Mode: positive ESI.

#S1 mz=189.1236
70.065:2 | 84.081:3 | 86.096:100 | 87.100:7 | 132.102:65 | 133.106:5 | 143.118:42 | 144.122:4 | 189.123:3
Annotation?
Fragments: 143.118 C7H15N2O+, 132.102 C6H14NO2+, 86.096 C5H12N+. Likely formula C8H16N2O3 ([M+H]+, ion C8H17N2O3+). Likely class: Carboxylic acids and derivatives. Estimated probability 0.97. Elutes at 44 s.
Ranked candidates for C8H16N2O3 [M+H]+: Gly-Ile, CCC(C)C(NC(=O)CN)C(=O)O: 0.15; Gly-Leu, CC(C)CC(NC(=O)CN)C(=O)O: 0.12; other: 0.73

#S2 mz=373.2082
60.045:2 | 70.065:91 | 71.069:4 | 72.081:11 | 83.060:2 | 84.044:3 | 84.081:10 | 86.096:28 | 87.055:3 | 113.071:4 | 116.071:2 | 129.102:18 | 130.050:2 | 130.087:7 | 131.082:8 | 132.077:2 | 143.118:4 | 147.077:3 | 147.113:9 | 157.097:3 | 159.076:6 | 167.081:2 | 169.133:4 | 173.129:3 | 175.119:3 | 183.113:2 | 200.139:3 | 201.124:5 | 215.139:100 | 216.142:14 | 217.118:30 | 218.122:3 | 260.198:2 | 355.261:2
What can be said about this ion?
Likely formula C16H28N4O6 ([M+H]+, ion C16H29N4O6+). Likely class: Polypeptides. Estimated probability 0.98. Elutes at 45 s.
Ranked candidates for C16H28N4O6 [M+H]+: CC(NC(=O)C(N)CO)C(=O)N1CCCC1C(=O)NC(C(=O)O)C(C)C (in silico): 0.06; CC(N)C(=O)NC(CO)C(=O)N1CCCC1C(=O)NC(C(=O)O)C(C)C (in silico): 0.06; other: 0.88

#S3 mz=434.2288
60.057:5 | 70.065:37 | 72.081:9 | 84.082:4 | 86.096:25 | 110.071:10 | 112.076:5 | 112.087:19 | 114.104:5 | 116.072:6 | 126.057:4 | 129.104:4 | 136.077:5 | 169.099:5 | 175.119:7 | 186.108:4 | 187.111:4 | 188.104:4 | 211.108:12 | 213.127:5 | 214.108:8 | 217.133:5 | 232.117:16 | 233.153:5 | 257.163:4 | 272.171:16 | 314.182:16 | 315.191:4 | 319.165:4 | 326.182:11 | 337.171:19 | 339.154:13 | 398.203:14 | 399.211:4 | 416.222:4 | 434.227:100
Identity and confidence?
Likely formula C17H31N5O8 ([M+H]+, ion C17H32N5O8+). Likely class: Carboxylic acids and derivatives. Estimated probability 0.94. Elutes at 46 s.

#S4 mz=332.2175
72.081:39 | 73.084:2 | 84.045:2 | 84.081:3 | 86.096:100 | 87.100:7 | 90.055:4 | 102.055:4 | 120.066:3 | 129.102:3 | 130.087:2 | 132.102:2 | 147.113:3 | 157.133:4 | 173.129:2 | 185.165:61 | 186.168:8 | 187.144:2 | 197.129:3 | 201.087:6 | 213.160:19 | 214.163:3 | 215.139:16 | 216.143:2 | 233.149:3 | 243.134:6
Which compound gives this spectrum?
Likely formula C15H29N3O5 ([M+H]+, ion C15H30N3O5+). Estimated probability 0.99. Elutes at 46 s.
Ranked candidates for C15H29N3O5 [M+H]+: Leu-Val-Thr, CC(C)CC(N)C(=O)NC(C(=O)NC(C(=O)O)C(C)O)C(C)C: 0.09; Ile-Val-Thr, CCC(C)C(N)C(=O)NC(C(=O)NC(C(=O)O)C(C)O)C(C)C: 0.03; other: 0.88

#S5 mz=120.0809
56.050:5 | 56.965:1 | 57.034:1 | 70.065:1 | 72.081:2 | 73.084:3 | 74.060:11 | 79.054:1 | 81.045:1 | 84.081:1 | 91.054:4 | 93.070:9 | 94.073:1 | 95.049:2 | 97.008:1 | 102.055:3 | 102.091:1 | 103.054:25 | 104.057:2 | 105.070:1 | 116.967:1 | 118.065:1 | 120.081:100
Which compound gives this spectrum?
Assigned ions: 103.054 C8H7+, 93.070 C7H9+. Ion formula C8H10N+; adduct and structure open. Estimated probability 1.00. Elutes at 47 s.

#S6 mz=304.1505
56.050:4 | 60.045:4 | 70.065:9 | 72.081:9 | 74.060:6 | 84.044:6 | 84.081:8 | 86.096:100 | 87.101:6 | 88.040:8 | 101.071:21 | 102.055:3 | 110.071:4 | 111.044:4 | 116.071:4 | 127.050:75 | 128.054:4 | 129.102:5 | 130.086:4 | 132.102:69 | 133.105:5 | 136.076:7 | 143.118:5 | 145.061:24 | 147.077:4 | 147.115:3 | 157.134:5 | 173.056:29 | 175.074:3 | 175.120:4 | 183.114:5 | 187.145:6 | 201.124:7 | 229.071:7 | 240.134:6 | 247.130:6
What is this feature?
Likely formula C12H21N3O6 ([M+H]+, ion C12H22N3O6+). Estimated probability 0.97. Elutes at 48 s.
Ranked candidates for C12H21N3O6 [M+H]+: Gly-Asp-Leu, CC(C)CC(NC(=O)C(CC(=O)O)NC(=O)CN)C(=O)O: 0.11; Gly-Asp-Ile, CCC(C)C(NC(=O)C(CC(=O)O)NC(=O)CN)C(=O)O: 0.11; other: 0.78

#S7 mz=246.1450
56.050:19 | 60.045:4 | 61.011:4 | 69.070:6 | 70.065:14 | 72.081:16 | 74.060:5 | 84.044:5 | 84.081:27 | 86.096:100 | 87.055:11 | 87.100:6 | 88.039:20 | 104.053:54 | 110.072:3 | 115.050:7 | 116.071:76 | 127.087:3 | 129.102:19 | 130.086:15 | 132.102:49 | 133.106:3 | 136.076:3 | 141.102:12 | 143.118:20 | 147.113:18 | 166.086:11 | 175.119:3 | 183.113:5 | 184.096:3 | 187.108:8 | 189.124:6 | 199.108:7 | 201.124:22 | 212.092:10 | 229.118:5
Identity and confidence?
Likely formula C10H19N3O4 ([M+H]+, ion C10H20N3O4+). Likely class: Carboxylic acids and derivatives. Estimated probability 0.99. Elutes at 48 s.
Ranked candidates for C10H19N3O4 [M+H]+: Gly-Gly-Ile, CCC(C)C(NC(=O)CNC(=O)CN)C(=O)O: 0.11; Gly-Gly-Leu, CC(C)CC(NC(=O)CNC(=O)CN)C(=O)O: 0.07; other: 0.82

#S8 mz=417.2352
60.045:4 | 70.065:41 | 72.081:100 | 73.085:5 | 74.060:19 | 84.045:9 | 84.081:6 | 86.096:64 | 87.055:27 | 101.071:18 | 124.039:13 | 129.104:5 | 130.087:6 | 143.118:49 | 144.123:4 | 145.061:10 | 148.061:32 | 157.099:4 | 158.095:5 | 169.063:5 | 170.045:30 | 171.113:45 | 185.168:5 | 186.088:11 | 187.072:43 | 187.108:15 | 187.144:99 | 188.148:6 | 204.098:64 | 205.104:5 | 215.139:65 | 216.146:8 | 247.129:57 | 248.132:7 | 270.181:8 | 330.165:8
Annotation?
Fragments: 215.139 C10H19N2O3+, 187.144 C9H19N2O2+, 72.081 C4H10N+. Likely formula C18H32N4O7 ([M+H]+, ion C18H33N4O7+). Likely class: Polypeptides. Estimated probability 0.93. Elutes at 49 s.

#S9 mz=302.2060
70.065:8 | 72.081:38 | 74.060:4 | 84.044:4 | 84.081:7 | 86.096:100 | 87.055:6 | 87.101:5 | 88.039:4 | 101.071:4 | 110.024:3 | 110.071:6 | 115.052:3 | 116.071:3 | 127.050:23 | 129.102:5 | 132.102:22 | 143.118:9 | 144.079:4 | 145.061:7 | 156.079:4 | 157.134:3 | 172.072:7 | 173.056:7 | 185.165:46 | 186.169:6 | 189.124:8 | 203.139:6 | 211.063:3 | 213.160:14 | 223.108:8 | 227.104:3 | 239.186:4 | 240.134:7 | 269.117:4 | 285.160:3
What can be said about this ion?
Peaks explained: 185.165 C10H21N2O+, 86.096 C5H12N+. Likely formula C14H27N3O4 ([M+H]+, ion C14H28N3O4+). Likely class: Polypeptides. Estimated probability 0.98. Elutes at 51 s.
Ranked candidates for C14H27N3O4 [M+H]+: Ile-Val-Ala, CCC(C)C(N)C(=O)NC(C(=O)NC(C)C(=O)O)C(C)C: 0.06; Val-Ile-Ala, CCC(C)C(NC(=O)C(N)C(C)C)C(=O)NC(C)C(=O)O: 0.04; other: 0.90

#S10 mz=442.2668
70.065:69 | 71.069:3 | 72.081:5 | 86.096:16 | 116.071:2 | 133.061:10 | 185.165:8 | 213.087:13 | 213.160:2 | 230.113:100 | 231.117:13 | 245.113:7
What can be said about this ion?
Assigned ions: 230.113 C9H16N3O4+, 213.087 C9H13N2O4+, 86.096 C5H12N+, 70.065 C4H8N+. Likely formula C20H35N5O6 ([M+H]+, ion C20H36N5O6+). Estimated probability 0.99. Elutes at 51 s.
Ranked candidates for C20H35N5O6 [M+H]+: CC(C)CC(N)C(=O)NC(C(=O)N1CCCC1C(=O)NC(CC(N)=O)C(=O)O)C(C)C (in silico): 0.07; CCC(C)C(N)C(=O)NC(C(=O)N1CCCC1C(=O)NC(CC(N)=O)C(=O)O)C(C)C (in silico): 0.04; other: 0.89

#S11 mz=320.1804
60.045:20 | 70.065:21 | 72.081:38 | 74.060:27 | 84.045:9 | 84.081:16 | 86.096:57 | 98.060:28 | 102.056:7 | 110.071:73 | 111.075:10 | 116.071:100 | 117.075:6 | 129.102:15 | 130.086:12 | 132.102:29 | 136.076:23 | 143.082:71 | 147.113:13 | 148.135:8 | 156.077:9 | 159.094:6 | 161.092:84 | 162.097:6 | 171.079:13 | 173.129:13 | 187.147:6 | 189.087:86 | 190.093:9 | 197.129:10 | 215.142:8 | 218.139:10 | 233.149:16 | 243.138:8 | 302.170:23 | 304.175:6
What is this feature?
Assigned ions: 189.087 C7H13N2O4+, 161.092 C6H13N2O3+, 116.071 C5H10NO2+, 110.071 C5H8N3+. Likely formula C13H25N3O6 ([M+H]+, ion C13H26N3O6+). Likely class: Carboxylic acids and derivatives. Estimated probability 0.98. Elutes at 53 s.
Ranked candidates for C13H25N3O6 [M+H]+: Ser-Thr-Ile, CCC(C)C(NC(=O)C(NC(=O)C(N)CO)C(C)O)C(=O)O: 0.11; Ser-Thr-Leu, CC(C)CC(NC(=O)C(NC(=O)C(N)CO)C(C)O)C(=O)O: 0.09; other: 0.80

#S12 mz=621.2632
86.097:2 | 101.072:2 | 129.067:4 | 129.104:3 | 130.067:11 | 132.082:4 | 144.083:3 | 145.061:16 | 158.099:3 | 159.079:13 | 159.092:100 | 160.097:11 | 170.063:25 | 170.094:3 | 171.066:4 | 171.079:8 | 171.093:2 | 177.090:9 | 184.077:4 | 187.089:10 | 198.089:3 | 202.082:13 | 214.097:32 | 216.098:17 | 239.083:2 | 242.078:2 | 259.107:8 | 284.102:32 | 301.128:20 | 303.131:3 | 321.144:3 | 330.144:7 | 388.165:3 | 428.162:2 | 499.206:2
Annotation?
No confident match or formula. Elutes at 55 s.

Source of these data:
Source: Mus musculus
Instrument: Q-Exactive
Study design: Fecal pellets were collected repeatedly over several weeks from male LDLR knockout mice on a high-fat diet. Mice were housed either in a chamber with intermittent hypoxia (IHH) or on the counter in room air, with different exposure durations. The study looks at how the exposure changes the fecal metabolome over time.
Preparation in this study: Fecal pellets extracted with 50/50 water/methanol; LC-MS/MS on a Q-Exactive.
Setting: On counter
Latitude and longitude as deposited: 32.84 N, 117.26 W
Medium: high-fat diet
Time: collection 4
Genotype: LDLR knockout
Extract: 50/50 water/methanol
Cage: 12
Dose: 4 weeks
Material: feces
Treatment: room air control
Dataset: Mouse Fecal Metabolites
Repository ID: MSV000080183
